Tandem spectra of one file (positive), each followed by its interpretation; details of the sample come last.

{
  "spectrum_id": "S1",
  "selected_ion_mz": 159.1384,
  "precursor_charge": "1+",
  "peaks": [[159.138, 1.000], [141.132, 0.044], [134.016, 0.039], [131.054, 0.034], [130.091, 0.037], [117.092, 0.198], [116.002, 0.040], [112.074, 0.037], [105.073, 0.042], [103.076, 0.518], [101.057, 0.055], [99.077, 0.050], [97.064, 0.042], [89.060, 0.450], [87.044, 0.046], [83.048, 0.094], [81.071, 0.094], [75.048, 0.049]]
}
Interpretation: Ion C9H19O2+, likely [M+H]+ of C9H18O2; structure open. Estimated probability 0.90. Retention 264 s.
Structure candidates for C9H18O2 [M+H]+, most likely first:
Methyl n-octanoate, CCCCCCCC(=O)OC: 0.29
Perlargonic acid, CCCCCCCCC(=O)O: 0.22
7-methyloctanoic acid, CC(C)CCCCCC(=O)O: 0.04
butyl (2R)-2-methylbutanoate, CCCCOC(=O)C(C)CC: 0.03
not listed: 0.42
Fragment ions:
81.071 C6H9+
87.044 C4H7O2+
97.064 C6H9O+
103.076 C5H11O2+
117.092 C6H13O2+
159.138 C9H19O2+ (precursor)

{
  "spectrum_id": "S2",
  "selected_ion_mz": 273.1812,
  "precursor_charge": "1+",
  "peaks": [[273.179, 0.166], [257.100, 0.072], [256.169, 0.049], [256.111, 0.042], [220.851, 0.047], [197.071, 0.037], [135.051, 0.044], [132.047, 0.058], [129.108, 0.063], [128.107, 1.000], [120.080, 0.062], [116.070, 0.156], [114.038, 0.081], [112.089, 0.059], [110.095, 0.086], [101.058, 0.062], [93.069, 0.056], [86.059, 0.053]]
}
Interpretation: Ion C13H25N2O4+, likely [M+H]+ of C13H24N2O4; structure open. Likely class: Carboxylic acids and derivatives. Estimated probability 0.91. Retention 154 s.
Fragment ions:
93.069 C7H9+
116.070 C5H10NO2+
120.080 C8H10N+
128.107 C7H14NO+
273.179 C13H25N2O4+ (precursor)

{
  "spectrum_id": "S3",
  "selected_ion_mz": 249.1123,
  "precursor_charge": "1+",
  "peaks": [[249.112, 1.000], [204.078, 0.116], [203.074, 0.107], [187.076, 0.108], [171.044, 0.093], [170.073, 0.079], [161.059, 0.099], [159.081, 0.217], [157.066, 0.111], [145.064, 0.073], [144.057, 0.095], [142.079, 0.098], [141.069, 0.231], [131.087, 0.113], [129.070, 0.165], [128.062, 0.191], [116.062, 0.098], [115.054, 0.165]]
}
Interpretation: The ion is C14H17O4+. Estimated probability 1.00. Retention 174 s.
Fragment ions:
115.054 C9H7+
116.062 C9H8+•
128.062 C10H8+•
129.070 C10H9+
141.069 C11H9+
144.057 C10H8O+•
145.064 C10H9O+
159.081 C11H11O+
161.059 C10H9O2+
170.073 C12H10O+•
171.044 C11H7O2+
187.076 C12H11O2+
204.078 C12H12O3+•
249.112 C14H17O4+ (precursor)

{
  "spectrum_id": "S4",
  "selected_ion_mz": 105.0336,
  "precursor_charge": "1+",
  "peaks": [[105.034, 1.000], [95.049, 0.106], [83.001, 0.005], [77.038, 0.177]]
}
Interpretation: The ion is C7H5O+. Estimated probability 0.98. Retention 332 s.
Structure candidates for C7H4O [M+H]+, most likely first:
bicyclo[3.1.0]hexa-1,3,5-triene-2-carbaldehyde, O=Cc1ccc2cc1-2: 0.07
bicyclo[2.2.1]hepta-1(6),3,5-trien-2-one, O=C1C=C2C=C=C1C2: 0.04
hept-1-en-3,5-diyn-1-one, CC#CC#CC=C=O: 0.04
not listed: 0.85
Fragment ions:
77.038 C6H5+
105.034 C7H5O+ (precursor)

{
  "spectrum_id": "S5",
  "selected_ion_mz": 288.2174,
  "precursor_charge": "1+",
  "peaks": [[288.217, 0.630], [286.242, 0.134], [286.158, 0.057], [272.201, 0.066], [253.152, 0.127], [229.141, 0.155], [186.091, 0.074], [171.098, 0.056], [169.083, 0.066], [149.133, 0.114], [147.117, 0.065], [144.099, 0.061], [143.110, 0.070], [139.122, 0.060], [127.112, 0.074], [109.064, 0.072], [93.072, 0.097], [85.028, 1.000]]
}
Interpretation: The ion is C15H30NO4+. Likely class: Fatty Acyls. Estimated probability 1.00. Retention 192 s.
Fragment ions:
85.028 C4H5O2+
109.064 C7H9O+
127.112 C8H15O+
147.117 C11H15+
149.133 C11H17+
288.217 C15H30NO4+ (precursor)

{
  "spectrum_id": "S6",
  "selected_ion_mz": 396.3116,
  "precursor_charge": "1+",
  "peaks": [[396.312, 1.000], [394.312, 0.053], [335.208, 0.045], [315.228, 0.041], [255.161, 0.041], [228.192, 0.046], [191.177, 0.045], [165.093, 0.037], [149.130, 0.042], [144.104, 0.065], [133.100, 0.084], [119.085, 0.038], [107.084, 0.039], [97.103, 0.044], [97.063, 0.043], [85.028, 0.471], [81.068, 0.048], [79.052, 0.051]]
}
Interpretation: The ion is C23H42NO4+. Likely class: Fatty Acyls. Estimated probability 0.98. Retention 279 s.
Fragment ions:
85.028 C4H5O2+
119.085 C9H11+
396.312 C23H42NO4+ (precursor)

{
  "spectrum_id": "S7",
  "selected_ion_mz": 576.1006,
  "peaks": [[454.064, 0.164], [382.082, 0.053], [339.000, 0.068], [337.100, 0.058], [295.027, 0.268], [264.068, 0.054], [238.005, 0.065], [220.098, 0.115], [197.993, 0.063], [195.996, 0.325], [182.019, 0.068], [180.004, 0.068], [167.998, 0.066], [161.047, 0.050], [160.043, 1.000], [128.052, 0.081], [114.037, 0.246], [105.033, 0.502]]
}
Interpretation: Not annotated. Retention 229 s.

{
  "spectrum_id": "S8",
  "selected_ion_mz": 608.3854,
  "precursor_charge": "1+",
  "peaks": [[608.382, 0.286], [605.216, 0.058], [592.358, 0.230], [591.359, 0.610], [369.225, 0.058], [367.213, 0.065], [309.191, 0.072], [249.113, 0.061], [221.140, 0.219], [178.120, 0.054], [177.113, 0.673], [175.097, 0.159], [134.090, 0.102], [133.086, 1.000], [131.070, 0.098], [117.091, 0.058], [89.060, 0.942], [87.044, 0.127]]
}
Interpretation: Level 3: C26H54O14 | [M+NH4]+ | HO-PEG13-OH or isomer | OCCOCCOCCOCCOCCOCCOCCOCCOCCOCCOCCOCCOCCO. Retention 173 s.
Fragment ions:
87.044 C4H7O2+
89.060 C4H9O2+
117.091 C6H13O2+
133.086 C6H13O3+
177.113 C8H17O4+
309.191 C14H29O7+
608.382 C26H58NO14+ (precursor)

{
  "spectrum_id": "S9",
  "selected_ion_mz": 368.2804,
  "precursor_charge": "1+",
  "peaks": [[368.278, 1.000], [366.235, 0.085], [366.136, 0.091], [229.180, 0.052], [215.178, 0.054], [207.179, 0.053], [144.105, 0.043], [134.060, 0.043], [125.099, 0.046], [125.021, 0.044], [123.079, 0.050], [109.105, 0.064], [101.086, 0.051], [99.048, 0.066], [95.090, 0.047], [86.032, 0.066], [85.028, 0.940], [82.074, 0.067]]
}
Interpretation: The ion is C21H38NO4+. Likely class: Fatty Acyls. Estimated probability 0.97. Retention 250 s.
Fragment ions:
85.028 C4H5O2+
134.060 C8H8NO+
229.180 C13H25O3+
368.278 C21H38NO4+ (precursor)

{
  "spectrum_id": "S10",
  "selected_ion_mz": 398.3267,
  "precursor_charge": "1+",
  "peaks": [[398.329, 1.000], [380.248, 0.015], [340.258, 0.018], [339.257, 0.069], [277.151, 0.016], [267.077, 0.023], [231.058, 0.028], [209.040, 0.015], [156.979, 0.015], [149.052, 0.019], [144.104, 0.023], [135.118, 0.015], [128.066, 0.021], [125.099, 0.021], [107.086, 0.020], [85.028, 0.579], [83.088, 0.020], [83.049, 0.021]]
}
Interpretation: The ion is C23H44NO4+. Likely class: Fatty Acyls. Estimated probability 0.99. Retention 300 s.
Fragment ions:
85.028 C4H5O2+
398.329 C23H44NO4+ (precursor)

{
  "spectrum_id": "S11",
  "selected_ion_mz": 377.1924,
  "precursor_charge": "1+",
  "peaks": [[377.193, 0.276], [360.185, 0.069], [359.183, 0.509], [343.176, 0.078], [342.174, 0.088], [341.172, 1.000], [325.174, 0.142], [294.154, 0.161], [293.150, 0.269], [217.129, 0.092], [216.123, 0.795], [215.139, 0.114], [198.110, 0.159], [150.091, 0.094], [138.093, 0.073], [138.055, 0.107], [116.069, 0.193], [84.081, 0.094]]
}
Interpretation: Ion C16H29N2O8+, likely [M+H]+ of C16H28N2O8; structure open. Likely class: Carboxylic acids and derivatives. Estimated probability 0.93. Retention 151 s.
Structure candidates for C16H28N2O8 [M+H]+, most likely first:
CC(C)C(NCC(=O)C(O)C(O)C(O)CO)C(=O)N1CCCC1C(=O)O (in silico): 0.14
not listed: 0.86
Fragment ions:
84.081 C5H10N+
138.055 C7H8NO2+
150.091 C9H12NO+
215.139 C10H19N2O3+
216.123 C10H18NO4+
293.150 C15H21N2O4+
294.154 C12H24NO7+
341.172 C16H25N2O6+
359.183 C16H27N2O7+
377.193 C16H29N2O8+ (precursor)

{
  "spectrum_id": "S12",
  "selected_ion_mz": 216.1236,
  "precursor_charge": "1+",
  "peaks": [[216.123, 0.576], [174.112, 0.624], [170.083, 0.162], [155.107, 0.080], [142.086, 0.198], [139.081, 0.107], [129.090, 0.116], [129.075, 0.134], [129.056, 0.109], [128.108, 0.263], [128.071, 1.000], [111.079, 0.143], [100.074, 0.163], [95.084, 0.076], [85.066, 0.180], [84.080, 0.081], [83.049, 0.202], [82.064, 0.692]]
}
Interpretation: The ion is C10H18NO4+. Estimated probability 0.99. Retention 168 s.
Fragment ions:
82.064 C5H8N+
83.049 C5H7O+
84.080 C5H10N+
85.066 C5H9O+
128.071 C6H10NO2+
128.108 C7H14NO+
129.090 C7H13O2+
142.086 C7H12NO2+
155.107 C9H15O2+
174.112 C8H16NO3+
216.123 C10H18NO4+ (precursor)

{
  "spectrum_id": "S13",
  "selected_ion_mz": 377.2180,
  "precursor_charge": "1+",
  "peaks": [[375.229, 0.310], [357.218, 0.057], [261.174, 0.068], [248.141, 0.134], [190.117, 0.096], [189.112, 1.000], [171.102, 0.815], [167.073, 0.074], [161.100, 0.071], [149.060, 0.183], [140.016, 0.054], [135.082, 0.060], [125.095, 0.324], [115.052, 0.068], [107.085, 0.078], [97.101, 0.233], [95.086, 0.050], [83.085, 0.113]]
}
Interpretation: The ion is C18H33O8+. Estimated probability 0.93. Retention 182 s.
Fragment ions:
83.085 C6H11+
95.086 C7H11+
97.101 C7H13+
107.085 C8H11+
149.060 C9H9O2+
171.102 C9H15O3+
189.112 C9H17O4+
248.141 C15H20O3+•

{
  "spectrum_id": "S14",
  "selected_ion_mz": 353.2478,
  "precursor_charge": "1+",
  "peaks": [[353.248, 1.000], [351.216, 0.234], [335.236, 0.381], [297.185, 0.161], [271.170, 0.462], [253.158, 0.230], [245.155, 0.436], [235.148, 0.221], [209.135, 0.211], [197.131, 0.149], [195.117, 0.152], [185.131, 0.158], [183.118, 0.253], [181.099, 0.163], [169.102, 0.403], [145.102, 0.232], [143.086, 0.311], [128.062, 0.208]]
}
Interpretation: The ion is C24H33O2+. Likely class: Steroids and steroid derivatives. May be an in-source fragment. Estimated probability 1.00. Retention 220 s.
Fragment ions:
128.062 C10H8+•
143.086 C11H11+
145.102 C11H13+
169.102 C13H13+
183.118 C14H15+
195.117 C15H15+
235.148 C18H19+
253.158 C18H21O+
271.170 C18H23O2+
297.185 C20H25O2+
335.236 C24H31O+
353.248 C24H33O2+ (precursor)

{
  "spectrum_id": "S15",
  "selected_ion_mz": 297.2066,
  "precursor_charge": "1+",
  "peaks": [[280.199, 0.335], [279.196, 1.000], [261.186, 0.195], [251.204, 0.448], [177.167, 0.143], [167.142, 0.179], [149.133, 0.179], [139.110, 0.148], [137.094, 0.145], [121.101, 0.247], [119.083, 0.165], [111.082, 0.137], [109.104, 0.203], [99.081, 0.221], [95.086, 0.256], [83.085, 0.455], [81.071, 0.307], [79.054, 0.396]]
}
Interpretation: The ion is C17H29O4+. Estimated probability 0.98. Retention 253 s.
Structure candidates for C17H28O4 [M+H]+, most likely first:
10-Deoxymethynolide, CCC1OC(=O)C(C)C(O)C(C)CC(C)C(=O)C=CC1C: 0.31
not listed: 0.69
Fragment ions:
79.054 C6H7+
81.071 C6H9+
83.085 C6H11+
95.086 C7H11+
99.081 C6H11O+
121.101 C9H13+
149.133 C11H17+
261.186 C17H25O2+
279.196 C17H27O3+

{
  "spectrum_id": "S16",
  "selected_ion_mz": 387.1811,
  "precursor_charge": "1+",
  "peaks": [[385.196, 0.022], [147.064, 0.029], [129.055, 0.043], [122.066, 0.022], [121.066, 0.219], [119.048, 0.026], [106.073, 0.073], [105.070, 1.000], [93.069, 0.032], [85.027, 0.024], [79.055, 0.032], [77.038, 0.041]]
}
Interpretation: Ion C22H27O6+, likely [M+H]+ of C22H26O6; structure open. Estimated probability 0.90. Retention 243 s.
Structure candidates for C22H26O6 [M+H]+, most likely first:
Cc1ccc(C2OC3COC(c4ccc(C)cc4)OC3C(C(O)CO)O2)cc1: 0.51
Cc1ccc(C2OCC(C3OC(c4ccc(C)cc4)OC3C(O)CO)O2)cc1: 0.05
Cc1ccc(C2OCC(C(O)C(O)C3COC(c4ccc(C)cc4)O3)O2)cc1: 0.04
not listed: 0.40
Fragment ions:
77.038 C6H5+
105.070 C8H9+
121.066 C8H9O+
129.055 C6H9O3+

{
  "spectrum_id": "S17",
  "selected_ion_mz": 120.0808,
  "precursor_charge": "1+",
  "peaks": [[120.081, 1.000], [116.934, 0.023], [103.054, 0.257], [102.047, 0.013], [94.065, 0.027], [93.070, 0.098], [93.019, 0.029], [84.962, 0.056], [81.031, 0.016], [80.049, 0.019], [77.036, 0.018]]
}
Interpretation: The ion is C8H10N+. Estimated probability 1.00. Retention 61 s.
Fragment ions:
80.049 C5H6N+
93.070 C7H9+
94.065 C6H8N+
103.054 C8H7+
120.081 C8H10N+ (precursor)

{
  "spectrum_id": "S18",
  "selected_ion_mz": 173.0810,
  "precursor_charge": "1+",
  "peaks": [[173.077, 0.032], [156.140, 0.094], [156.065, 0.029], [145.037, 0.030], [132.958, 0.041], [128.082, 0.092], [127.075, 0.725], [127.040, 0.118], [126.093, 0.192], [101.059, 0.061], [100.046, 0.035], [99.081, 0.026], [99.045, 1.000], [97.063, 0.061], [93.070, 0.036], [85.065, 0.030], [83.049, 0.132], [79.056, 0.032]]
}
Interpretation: Ion C8H13O4+, likely [M+H]+ of C8H12O4; structure open. Estimated probability 0.90. Retention 162 s.
Fragment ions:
83.049 C5H7O+
99.045 C5H7O2+
101.059 C5H9O2+
127.040 C6H7O3+
127.075 C7H11O2+

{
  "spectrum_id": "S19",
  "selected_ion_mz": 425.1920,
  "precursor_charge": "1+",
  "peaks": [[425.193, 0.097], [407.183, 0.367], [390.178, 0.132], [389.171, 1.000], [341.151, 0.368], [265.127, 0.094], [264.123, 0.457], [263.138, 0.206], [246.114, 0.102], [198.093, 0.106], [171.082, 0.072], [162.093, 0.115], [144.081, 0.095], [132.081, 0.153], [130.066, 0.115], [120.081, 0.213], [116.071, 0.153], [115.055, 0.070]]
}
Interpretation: Ion C20H29N2O8+, likely [M+H]+ of C20H28N2O8; structure open. Likely class: Carboxylic acids and derivatives. Estimated probability 0.96. Retention 165 s.
Structure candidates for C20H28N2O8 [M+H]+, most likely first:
O=C(CNC(Cc1ccccc1)C(=O)N1CCCC1C(=O)O)C(O)C(O)C(O)CO (in silico): 0.19
O=C(O)C1CCCN1C(=O)C(Cc1ccccc1)NCC1(O)OC(CO)C(O)C1O (in silico): 0.04
not listed: 0.77
Fragment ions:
115.055 C9H7+
116.071 C5H10NO2+
120.081 C8H10N+
130.066 C9H8N+
132.081 C9H10N+
144.081 C10H10N+
246.114 C14H16NO3+
263.138 C14H19N2O3+
264.123 C14H18NO4+
341.151 C19H21N2O4+
389.171 C20H25N2O6+
390.178 C20H26N2O6+•
407.183 C20H27N2O7+
425.193 C20H29N2O8+ (precursor)

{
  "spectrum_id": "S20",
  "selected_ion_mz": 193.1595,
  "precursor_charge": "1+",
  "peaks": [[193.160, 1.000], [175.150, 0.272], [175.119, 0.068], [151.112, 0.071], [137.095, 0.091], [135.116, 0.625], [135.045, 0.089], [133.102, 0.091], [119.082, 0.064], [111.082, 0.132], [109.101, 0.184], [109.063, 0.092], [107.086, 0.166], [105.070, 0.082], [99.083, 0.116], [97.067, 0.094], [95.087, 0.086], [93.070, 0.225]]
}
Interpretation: The ion is C13H21O+. Estimated probability 0.98. Retention 304 s.
Structure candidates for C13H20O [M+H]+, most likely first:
beta-ionone, CC(=O)C=CC1=C(C)CCCC1(C)C: 0.25
Ionone, CC(=O)C=CC1C(C)=CCCC1(C)C: 0.13
1-(2,6,6-trimethylcyclohex-3-en-1-yl)but-2-en-1-one, CC=CC(=O)C1C(C)C=CCC1(C)C: 0.12
CC(=O)CCC1=C(C)C=CCC1(C)C: 0.04
3-Carene, 10-(acetylmethyl)-, CC(=O)CCC1=CCC2C(C1)C2(C)C: 0.04
not listed: 0.42
Fragment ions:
93.070 C7H9+
95.087 C7H11+
105.070 C8H9+
107.086 C8H11+
109.101 C8H13+
133.102 C10H13+
135.116 C10H15+
151.112 C10H15O+
193.160 C13H21O+ (precursor)

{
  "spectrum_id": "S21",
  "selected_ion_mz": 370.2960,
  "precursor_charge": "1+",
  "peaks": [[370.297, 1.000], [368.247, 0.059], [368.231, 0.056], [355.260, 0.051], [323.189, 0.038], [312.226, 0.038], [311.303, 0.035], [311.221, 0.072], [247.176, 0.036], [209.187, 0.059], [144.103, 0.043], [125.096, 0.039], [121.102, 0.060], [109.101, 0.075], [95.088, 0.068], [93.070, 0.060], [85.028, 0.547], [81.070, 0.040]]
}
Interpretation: acylcarnitine; CAR 14:1; C21H39NO4; [M+H]+. Retention 268 s.
Fragment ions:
81.070 C6H9+
85.028 C4H5O2+
93.070 C7H9+
109.101 C8H13+
125.096 C8H13O+

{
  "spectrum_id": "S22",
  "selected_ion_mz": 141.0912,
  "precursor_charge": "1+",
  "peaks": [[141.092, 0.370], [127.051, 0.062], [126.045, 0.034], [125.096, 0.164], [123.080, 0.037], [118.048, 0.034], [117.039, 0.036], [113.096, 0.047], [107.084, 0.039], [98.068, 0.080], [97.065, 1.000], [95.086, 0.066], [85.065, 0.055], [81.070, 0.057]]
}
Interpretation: The ion is C8H13O2+. Estimated probability 0.99. Retention 159 s.
Fragment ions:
81.070 C6H9+
85.065 C5H9O+
95.086 C7H11+
97.065 C6H9O+
113.096 C7H13O+
141.092 C8H13O2+ (precursor)

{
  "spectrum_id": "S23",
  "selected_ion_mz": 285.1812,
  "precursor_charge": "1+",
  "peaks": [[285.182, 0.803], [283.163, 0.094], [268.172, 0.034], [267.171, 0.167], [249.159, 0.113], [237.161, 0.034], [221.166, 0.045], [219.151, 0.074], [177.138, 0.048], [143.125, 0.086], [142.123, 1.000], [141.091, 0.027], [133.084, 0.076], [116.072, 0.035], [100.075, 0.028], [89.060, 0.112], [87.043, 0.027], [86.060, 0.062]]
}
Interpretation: Ion C14H25N2O4+, likely [M+H]+ of C14H24N2O4; structure open. Likely class: Carboxylic acids and derivatives. Estimated probability 0.94. Retention 161 s.
Fragment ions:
86.060 C4H8NO+
142.123 C8H16NO+
249.159 C14H21N2O2+
267.171 C14H23N2O3+
285.182 C14H25N2O4+ (precursor)

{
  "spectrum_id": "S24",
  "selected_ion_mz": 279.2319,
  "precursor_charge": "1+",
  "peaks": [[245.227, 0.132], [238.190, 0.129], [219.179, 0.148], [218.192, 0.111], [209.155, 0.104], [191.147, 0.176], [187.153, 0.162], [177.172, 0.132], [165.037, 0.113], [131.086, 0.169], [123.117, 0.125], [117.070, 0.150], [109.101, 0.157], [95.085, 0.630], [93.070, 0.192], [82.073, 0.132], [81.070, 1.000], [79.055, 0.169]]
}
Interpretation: The ion is C18H31O2+. Estimated probability 1.00. Retention 323 s.
Fragment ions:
79.055 C6H7+
81.070 C6H9+
93.070 C7H9+
95.085 C7H11+
109.101 C8H13+
117.070 C9H9+
123.117 C9H15+
131.086 C10H11+
209.155 C13H21O2+

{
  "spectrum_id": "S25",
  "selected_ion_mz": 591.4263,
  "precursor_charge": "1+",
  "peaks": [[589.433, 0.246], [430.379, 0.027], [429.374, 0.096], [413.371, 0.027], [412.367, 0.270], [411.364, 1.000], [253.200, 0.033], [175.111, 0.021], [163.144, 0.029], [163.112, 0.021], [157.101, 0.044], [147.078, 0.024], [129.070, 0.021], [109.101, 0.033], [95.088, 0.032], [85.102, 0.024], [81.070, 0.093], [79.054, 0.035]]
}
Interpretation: Ion C35H59O7+, likely [M+H]+ of C35H58O7; structure open. Estimated probability 0.91. Retention 404 s.
Structure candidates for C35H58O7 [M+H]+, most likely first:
CCC(CCC(C)C1CCC2C3C(=O)C=C4CC(OC5OC(CO)C(O)C(O)C5O)CCC4(C)C3CCC12C)C(C)C: 0.47
not listed: 0.53
Fragment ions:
81.070 C6H9+
157.101 C12H13+
411.364 C29H47O+
429.374 C29H49O2+

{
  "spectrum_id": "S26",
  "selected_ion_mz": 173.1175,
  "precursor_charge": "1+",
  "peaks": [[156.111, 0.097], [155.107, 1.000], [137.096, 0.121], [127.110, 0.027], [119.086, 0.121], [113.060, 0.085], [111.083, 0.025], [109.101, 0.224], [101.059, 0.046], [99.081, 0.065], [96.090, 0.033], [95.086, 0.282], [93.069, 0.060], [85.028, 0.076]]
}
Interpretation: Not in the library, but it fragments like gamma-Decalactone (CCCCCCC1CCC(=O)O1) offset by +1.9793 = +O -CH2. That gives C9H16O3 ([M+H]+). The formula is firmer than the structure. Retention 203 s.
Fragment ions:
85.028 C4H5O2+
95.086 C7H11+
101.059 C5H9O2+
109.101 C8H13+
113.060 C6H9O2+
119.086 C9H11+
137.096 C9H13O+
155.107 C9H15O2+

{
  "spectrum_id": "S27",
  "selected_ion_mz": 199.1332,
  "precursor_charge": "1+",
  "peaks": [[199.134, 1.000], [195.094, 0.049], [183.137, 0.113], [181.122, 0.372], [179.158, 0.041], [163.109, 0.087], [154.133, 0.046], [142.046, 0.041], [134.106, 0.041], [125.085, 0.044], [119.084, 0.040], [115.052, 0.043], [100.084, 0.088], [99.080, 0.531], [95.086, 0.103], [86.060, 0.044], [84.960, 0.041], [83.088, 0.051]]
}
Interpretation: The ion is C11H19O3+. Estimated probability 0.99. Retention 194 s.
Fragment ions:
95.086 C7H11+
99.080 C6H11O+
181.122 C11H17O2+
199.134 C11H19O3+ (precursor)

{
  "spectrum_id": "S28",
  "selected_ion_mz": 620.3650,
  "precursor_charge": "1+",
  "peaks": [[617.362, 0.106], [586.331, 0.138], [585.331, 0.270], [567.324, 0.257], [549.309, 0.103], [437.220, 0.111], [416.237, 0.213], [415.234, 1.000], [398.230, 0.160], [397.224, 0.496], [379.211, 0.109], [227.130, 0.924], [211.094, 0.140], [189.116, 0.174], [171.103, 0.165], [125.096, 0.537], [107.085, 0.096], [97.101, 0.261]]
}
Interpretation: The ion is C30H54NO12+. Estimated probability 0.93. Retention 271 s.
Fragment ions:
97.101 C7H13+
107.085 C8H11+
125.096 C8H13O+
189.116 C12H15NO+•
397.224 C21H33O7+
415.234 C21H35O8+

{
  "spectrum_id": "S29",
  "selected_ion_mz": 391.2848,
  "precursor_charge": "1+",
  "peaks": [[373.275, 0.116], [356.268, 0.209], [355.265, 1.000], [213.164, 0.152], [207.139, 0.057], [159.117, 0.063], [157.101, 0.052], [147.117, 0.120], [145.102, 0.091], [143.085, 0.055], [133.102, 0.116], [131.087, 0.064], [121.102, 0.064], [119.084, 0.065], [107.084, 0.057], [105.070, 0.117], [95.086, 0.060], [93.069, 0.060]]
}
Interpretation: cholic acid, CC(CCC(=O)O)C1CCC2C3C(O)CC4CC(O)CCC4(C)C3CC(O)C12C or a close isomer (C24H40O5, [M+H-H2O]+). Likely class: Steroids and steroid derivatives. Estimated probability 0.94. Retention 237 s.
Structure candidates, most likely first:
3alpha,12alpha-Dihydroxy-5beta-chol-8-en-24-oic Acid, CC(CCC(=O)O)C1CCC2C3=C(CC(O)C21C)C1(C)CCC(O)CC1CC3 as [M+H]+: 0.16
cholic acid, CC(CCC(=O)O)C1CCC2C3C(O)CC4CC(O)CCC4(C)C3CC(O)C12C as [M+H-H2O]+: 0.10
avicholic acid, CC(CCC(=O)O)C1C(O)CC2C3C(O)CC4CC(O)CCC4(C)C3CCC21C as [M+H-H2O]+: 0.03
not listed: 0.71
Fragment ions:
93.069 C7H9+
95.086 C7H11+
105.070 C8H9+
121.102 C9H13+
133.102 C10H13+
143.085 C11H11+
145.102 C11H13+
147.117 C11H15+
157.101 C12H13+
159.117 C12H15+
207.139 C13H19O2+
213.164 C16H21+
355.265 C24H35O2+
373.275 C24H37O3+

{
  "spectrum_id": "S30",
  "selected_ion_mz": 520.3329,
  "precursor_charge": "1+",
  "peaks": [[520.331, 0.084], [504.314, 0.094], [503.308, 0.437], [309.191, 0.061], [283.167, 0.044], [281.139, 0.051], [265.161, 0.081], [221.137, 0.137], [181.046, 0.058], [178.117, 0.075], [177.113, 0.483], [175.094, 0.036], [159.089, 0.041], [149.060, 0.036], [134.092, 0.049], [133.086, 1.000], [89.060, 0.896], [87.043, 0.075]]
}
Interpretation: [M+NH4]+ of C22H46O12: undecaethylene glycol, OCCOCCOCCOCCOCCOCCOCCOCCOCCOCCOCCO. Likely class: Organooxygen compounds. Estimated probability 0.92. Retention 170 s.
Structure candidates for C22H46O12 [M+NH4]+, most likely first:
undecaethylene glycol, OCCOCCOCCOCCOCCOCCOCCOCCOCCOCCOCCO: 0.92
not listed: 0.08
Fragment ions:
87.043 C4H7O2+
89.060 C4H9O2+
133.086 C6H13O3+
177.113 C8H17O4+
281.139 C15H21O5+
503.308 C22H47O12+
520.331 C22H50NO12+ (precursor)

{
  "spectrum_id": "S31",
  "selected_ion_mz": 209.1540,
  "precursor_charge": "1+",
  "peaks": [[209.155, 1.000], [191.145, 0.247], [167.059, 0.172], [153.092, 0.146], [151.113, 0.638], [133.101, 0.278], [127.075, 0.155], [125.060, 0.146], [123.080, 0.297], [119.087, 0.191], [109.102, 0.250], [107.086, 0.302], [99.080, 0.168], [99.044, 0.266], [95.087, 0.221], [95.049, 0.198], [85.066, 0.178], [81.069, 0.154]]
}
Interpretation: The ion is C13H21O2+. Estimated probability 1.00. Retention 179 s.
Structure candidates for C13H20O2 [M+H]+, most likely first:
CC(=O)C=CC12OC1(C)CCCC2(C)C: 0.33
hydroxy-beta-ionone, CC(=O)C=CC1=C(C)CC(O)CC1(C)C: 0.07
3,5,5-trimethyl-2-(3-oxobutyl)cyclohex-2-en-1-one, CC(=O)CCC1=C(C)CC(C)(C)CC1=O: 0.04
not listed: 0.56
Fragment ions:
95.049 C6H7O+
99.044 C5H7O2+
99.080 C6H11O+
107.086 C8H11+
109.102 C8H13+
123.080 C8H11O+
125.060 C7H9O2+
133.101 C10H13+
151.113 C10H15O+
153.092 C9H13O2+
209.155 C13H21O2+ (precursor)

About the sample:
Source: Homo sapiens
MS platform: maXis
Extract: 90% EtOH
Treatment: antibiotic use within <1 week
Material: stool
Clinical group: vaginal birth
Study: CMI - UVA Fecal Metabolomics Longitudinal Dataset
